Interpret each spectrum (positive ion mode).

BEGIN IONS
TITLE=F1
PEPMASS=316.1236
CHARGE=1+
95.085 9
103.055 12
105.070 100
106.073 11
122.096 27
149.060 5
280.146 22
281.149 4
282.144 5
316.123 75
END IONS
C16H24Cl2NO+; most likely C16H23Cl2NO as [M+H]+. No structure assigned. Estimated probability 0.95. Elutes at 271 s.
Annotated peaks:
  316.123: precursor
  280.146: C16H23ClNO+ loss of HCl
  122.096: C8H12N+
  105.070: C8H9+
  103.055: C8H7+
  95.085: C7H11+
Chance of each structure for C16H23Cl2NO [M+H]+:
  O=C(CCCCCCC(Cl)Cl)NCCc1ccccc1 (in silico), p=14%
  none of these, p=86%

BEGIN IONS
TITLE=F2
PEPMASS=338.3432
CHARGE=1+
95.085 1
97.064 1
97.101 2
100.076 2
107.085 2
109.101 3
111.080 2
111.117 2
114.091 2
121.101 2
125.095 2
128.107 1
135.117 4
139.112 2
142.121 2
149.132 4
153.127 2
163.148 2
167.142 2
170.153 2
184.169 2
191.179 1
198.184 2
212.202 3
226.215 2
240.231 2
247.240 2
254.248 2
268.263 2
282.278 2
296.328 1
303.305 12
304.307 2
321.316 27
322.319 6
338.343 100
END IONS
Lipid FA 22:1 amide (C22H43NO, [M+H]+); chains and positions are not fixed. Estimated probability 0.97. Elutes at 603 s.
Annotated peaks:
  338.343: precursor
  321.316: C22H41O+ loss of NH3
  303.305: C22H39+ loss of H2O + NH3
  282.278: C18H36NO+ loss of C4H8
  268.263: C17H34NO+ loss of C5H10
  254.248: C16H32NO+ loss of C6H12
  240.231: C15H30NO+ loss of C7H14
  226.215: C14H28NO+
  212.202: C13H26NO+
  198.184: C12H24NO+
  184.169: C11H22NO+
  170.153: C10H20NO+
  167.142: C11H19O+
  163.148: C12H19+
  153.127: C10H17O+
  149.132: C11H17+
  139.112: C9H15O+
  135.117: C10H15+
  128.107: C7H14NO+
  125.095: C8H13O+
  121.101: C9H13+
  114.091: C6H12NO+
  111.117: C8H15+
  111.080: C7H11O+
  109.101: C8H13+
  107.085: C8H11+
  100.076: C5H10NO+
  97.101: C7H13+
  97.064: C6H9O+
  95.085: C7H11+

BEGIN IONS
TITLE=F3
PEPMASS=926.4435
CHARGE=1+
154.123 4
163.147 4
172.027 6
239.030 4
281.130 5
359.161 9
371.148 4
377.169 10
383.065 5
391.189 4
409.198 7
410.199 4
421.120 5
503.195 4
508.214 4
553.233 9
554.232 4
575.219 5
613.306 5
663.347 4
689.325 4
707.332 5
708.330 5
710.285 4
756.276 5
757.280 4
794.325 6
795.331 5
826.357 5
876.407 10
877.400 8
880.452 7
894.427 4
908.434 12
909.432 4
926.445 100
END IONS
Tentative: Hoiamide A (C44H71N5O10S3, [M+H]+), CCCC(C)C(O)C(C)C1OC(=O)C(C(C)O)NC(=O)C(C(C)C)OC(=O)C(C)C(O)C(C(C)CC)NC(=O)C2(C)CSC(=N2)C2(C)CSC(=N2)c2csc(n2)CC(OC)C1C, or a close isomer. (Organic acids and derivatives / Peptidomimetics). Elutes at 483 s.
Annotated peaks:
  926.445: precursor
  908.434: C44H70N5O9S3+ loss of H2O
  880.452: C43H70N5O10S2+ loss of CH2S
  876.407: C43H66N5O8S3+ loss of CH6O2
  794.325: C37H56N5O8S3+
  757.280: C33H51N5O9S3+•
  756.276: C33H50N5O9S3+
  172.027: C3H10NO5S+
  154.123: C9H16NO+

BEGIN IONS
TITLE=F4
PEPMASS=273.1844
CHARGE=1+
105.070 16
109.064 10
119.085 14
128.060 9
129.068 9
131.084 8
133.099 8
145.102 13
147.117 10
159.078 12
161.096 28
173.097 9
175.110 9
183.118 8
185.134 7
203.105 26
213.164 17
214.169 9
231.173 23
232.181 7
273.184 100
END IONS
Composition C18H25O2+; not identified further. Estimated probability 0.98. Elutes at 200 s.
Annotated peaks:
  273.184: precursor
  232.181: C16H24O+•
  231.173: C16H23O+ loss of C2H2O
  213.164: C16H21+ loss of C2H4O2
  203.105: C13H15O2+ loss of C5H10
  173.097: C12H13O+
  161.096: C11H13O+
  147.117: C11H15+
  145.102: C11H13+
  119.085: C9H11+
  109.064: C7H9O+
  105.070: C8H9+

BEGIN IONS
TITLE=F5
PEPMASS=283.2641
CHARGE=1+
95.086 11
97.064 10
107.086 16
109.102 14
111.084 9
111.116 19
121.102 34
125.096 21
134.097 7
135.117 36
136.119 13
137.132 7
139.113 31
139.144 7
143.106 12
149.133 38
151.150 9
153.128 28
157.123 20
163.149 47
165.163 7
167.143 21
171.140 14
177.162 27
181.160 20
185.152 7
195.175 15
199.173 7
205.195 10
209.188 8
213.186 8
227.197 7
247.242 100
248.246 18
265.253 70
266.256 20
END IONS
Composition C18H35O2+; not identified further. Likely class: Fatty Acyls. Estimated probability 1.00. Elutes at 530 s.
Annotated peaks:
  265.253: C18H33O+ loss of H2O
  247.242: C18H31+ loss of 2 H2O
  205.195: C15H25+ loss of C3H10O2
  195.175: C13H23O+ loss of C5H12O
  167.143: C11H19O+
  165.163: C12H21+
  153.128: C10H17O+
  149.133: C11H17+
  143.106: C8H15O2+
  139.113: C9H15O+
  137.132: C10H17+
  135.117: C10H15+
  125.096: C8H13O+
  111.116: C8H15+
  109.102: C8H13+
  107.086: C8H11+
  97.064: C6H9O+
  95.086: C7H11+

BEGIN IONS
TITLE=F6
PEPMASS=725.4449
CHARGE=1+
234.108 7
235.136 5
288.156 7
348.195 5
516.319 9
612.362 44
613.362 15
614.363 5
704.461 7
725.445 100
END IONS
C38H62N4NaO8+; most likely C38H62N4O8 as [M+Na]+. No structure assigned. Likely class: Peptidomimetics. Estimated probability 0.97. Elutes at 382 s.
Annotated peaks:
  725.445: precursor
  516.319: C30H43N3NaO3+
  235.136: C17H17N+•
  234.108: C8H16N3O5+
Chance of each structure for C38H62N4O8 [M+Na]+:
  C#CCCCC1OC(=O)C(C(C)C)N(C)C(=O)C2CCCN2C(=O)C(C(C)CC)OC(=O)C(C(C)CC)N(C)C(=O)C(C(C)C)NC(=O)C1C (in silico), p=7%
  C#CCCCCC1OC(=O)C(C(C)C)N(C)C(=O)C2CCCN2C(=O)C(C(C)CC)OC(=O)C(C(C)C)N(C)C(=O)C(C(C)C)NC(=O)C1C (in silico), p=6%
  none of these, p=87%

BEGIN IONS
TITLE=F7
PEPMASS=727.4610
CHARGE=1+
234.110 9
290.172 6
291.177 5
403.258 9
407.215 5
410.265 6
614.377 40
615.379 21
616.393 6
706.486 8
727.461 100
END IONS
C38H64N4NaO8+; most likely C38H64N4O8 as [M+Na]+. No structure assigned. Likely class: Peptidomimetics. Estimated probability 0.96. Elutes at 429 s.
Annotated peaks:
  727.461: precursor
  291.177: C13H24N4NaO2+
Chance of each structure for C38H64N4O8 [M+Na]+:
  C=CCCCCC1OC(=O)C(C(C)C)N(C)C(=O)C2CCCN2C(=O)C(C(C)CC)OC(=O)C(C(C)C)N(C)C(=O)C(C(C)C)NC(=O)C1C (in silico), p=11%
  none of these, p=89%

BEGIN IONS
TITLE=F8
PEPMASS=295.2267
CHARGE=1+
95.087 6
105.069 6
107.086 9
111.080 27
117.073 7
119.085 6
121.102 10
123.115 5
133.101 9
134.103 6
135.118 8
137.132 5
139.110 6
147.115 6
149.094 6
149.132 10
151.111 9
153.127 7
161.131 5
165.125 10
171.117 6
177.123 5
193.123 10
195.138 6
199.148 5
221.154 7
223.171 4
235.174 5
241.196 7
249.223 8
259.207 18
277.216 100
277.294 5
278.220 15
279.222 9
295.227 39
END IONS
Composition C18H31O3+; not identified further. Estimated probability 1.00. Elutes at 336 s.
Annotated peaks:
  295.227: precursor
  277.216: C18H29O2+ loss of H2O
  259.207: C18H27O+ loss of 2 H2O
  249.223: C17H29O+ loss of CH2O2
  241.196: C18H25+ loss of 3 H2O
  221.154: C14H21O2+ loss of C4H10O
  199.148: C15H19+ loss of C3H12O3
  195.138: C12H19O2+
  193.123: C12H17O2+
  153.127: C10H17O+
  151.111: C10H15O+
  149.132: C11H17+
  137.132: C10H17+
  133.101: C10H13+
  119.085: C9H11+
  111.080: C7H11O+
  107.086: C8H11+

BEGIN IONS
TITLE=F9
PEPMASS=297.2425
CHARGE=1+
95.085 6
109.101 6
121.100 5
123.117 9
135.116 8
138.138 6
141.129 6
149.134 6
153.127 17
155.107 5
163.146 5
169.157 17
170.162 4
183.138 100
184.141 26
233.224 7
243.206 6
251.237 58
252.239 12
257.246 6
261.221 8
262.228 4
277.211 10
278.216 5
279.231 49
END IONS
Composition C18H33O3+; not identified further. Estimated probability 1.00. Elutes at 387 s.
Annotated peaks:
  279.231: C18H31O2+ loss of H2O
  261.221: C18H29O+ loss of 2 H2O
  251.237: C17H31O+ loss of CH2O2
  183.138: C11H19O2+
  169.157: C11H21O+
  155.107: C9H15O2+
  153.127: C10H17O+
  135.116: C10H15+
  123.117: C9H15+
  109.101: C8H13+
  95.085: C7H11+

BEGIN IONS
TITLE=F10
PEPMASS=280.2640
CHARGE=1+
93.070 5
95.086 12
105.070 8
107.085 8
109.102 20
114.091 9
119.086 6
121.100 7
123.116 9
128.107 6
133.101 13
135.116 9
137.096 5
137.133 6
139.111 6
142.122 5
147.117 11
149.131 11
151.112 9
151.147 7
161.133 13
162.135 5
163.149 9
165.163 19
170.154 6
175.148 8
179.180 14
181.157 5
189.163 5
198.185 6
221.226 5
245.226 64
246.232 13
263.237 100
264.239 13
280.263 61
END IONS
Composition C18H34NO+; not identified further. Likely class: Fatty Acyls. Estimated probability 1.00. Elutes at 426 s.
Annotated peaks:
  280.263: precursor
  263.237: C18H31O+ loss of NH3
  245.226: C18H29+ loss of H2O + NH3
  221.226: C16H29+ loss of C2H5NO
  198.185: C12H24NO+ loss of C6H10
  181.157: C12H21O+ loss of C6H13N
  179.180: C13H23+
  170.154: C10H20NO+
  165.163: C12H21+
  163.149: C12H19+
  151.147: C11H19+
  151.112: C10H15O+
  149.131: C11H17+
  147.117: C11H15+
  142.122: C8H16NO+
  139.111: C9H15O+
  137.133: C10H17+
  137.096: C9H13O+
  135.116: C10H15+
  133.101: C10H13+
  128.107: C7H14NO+
  123.116: C9H15+
  121.100: C9H13+
  119.086: C9H11+
  114.091: C6H12NO+
  109.102: C8H13+
  107.085: C8H11+
  105.070: C8H9+
  95.086: C7H11+
  93.070: C7H9+

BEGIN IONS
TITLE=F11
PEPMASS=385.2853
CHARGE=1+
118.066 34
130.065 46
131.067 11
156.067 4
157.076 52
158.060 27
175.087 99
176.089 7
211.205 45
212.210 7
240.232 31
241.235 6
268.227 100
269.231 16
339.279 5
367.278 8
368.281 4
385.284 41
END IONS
C24H37N2O2+; most likely C24H36N2O2 as [M+H]+. No structure assigned. Likely class: Indoles and derivatives. Estimated probability 0.96. Elutes at 464 s.
Annotated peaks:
  385.284: precursor
  339.279: C23H35N2+ loss of CH2O2
  268.227: C16H30NO2+
  240.232: C15H30NO+
  211.205: C14H27O+
  175.087: C10H11N2O+
  158.060: C10H8NO+
  157.076: C10H9N2+
  130.065: C9H8N+
  118.066: C8H8N+
Chance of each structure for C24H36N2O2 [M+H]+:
  CCCCCCCCCCCCCC(=O)NCC(=O)c1c[nH]c2ccccc12 (in silico), p=21%
  none of these, p=79%

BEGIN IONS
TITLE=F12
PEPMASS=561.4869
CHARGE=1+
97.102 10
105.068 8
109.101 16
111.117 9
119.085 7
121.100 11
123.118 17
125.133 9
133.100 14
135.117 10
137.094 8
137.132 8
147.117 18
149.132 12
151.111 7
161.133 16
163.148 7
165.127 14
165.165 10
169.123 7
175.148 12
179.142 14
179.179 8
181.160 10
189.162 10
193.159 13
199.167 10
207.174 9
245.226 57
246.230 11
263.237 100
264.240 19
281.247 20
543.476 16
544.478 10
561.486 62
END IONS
Composition C36H65O4+; not identified further. Likely class: Fatty Acyls. Estimated probability 1.00. Elutes at 487 s.
Annotated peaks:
  561.486: precursor
  543.476: C36H63O3+ loss of H2O
  281.247: C18H33O2+
  263.237: C18H31O+
  245.226: C18H29+
  207.174: C14H23O+
  193.159: C13H21O+
  189.162: C14H21+
  179.179: C13H23+
  179.142: C12H19O+
  175.148: C13H19+
  169.123: C10H17O2+
  165.127: C11H17O+
  163.148: C12H19+
  161.133: C12H17+
  151.111: C10H15O+
  149.132: C11H17+
  147.117: C11H15+
  137.132: C10H17+
  135.117: C10H15+
  125.133: C9H17+
  123.118: C9H15+
  121.100: C9H13+
  119.085: C9H11+
  111.117: C8H15+
  109.101: C8H13+
  97.102: C7H13+

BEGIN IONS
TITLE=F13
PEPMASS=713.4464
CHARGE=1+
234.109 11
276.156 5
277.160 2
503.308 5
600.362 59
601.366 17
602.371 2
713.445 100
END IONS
C37H62N4NaO8+; most likely C37H62N4O8 as [M+Na]+. No structure assigned. Likely class: Peptidomimetics. Estimated probability 0.97. Elutes at 400 s.
Chance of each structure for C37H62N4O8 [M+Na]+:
  Veraguamide G, C=CCCCC1OC(=O)C(C(C)C)N(C)C(=O)C2CCCN2C(=O)C(C(C)CC)OC(=O)C(C(C)C)N(C)C(=O)C(C(C)C)N=C(O)C1C, p=32%
  C=CCCCCC1OC(=O)C(C(C)C)N(C)C(=O)C2CCCN2C(=O)C(C(C)CC)OC(=O)C(C(C)C)NC(=O)C(C(C)C)NC(=O)C1C (in silico), p=5%
  none of these, p=63%

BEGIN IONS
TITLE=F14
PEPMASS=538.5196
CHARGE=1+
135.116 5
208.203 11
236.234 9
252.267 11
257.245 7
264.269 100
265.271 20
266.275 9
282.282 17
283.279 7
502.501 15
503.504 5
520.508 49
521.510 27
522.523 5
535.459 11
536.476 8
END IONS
Cer 18:1;O2/16:0, C34H67NO3, [M+H]+; ceramide by its class-specific fragments. Elutes at 550 s.
Annotated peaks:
  520.508: C34H66NO2+ loss of H2O
  502.501: C34H64NO+ loss of 2 H2O
  264.269: C18H34N+
  252.267: C17H34N+

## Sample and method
Organism: Cyanobacteria
Mass spectrometer: maXis
Project: Cyanobacteria Plate 32 33 34
Keywords: cyanobacterial extracts
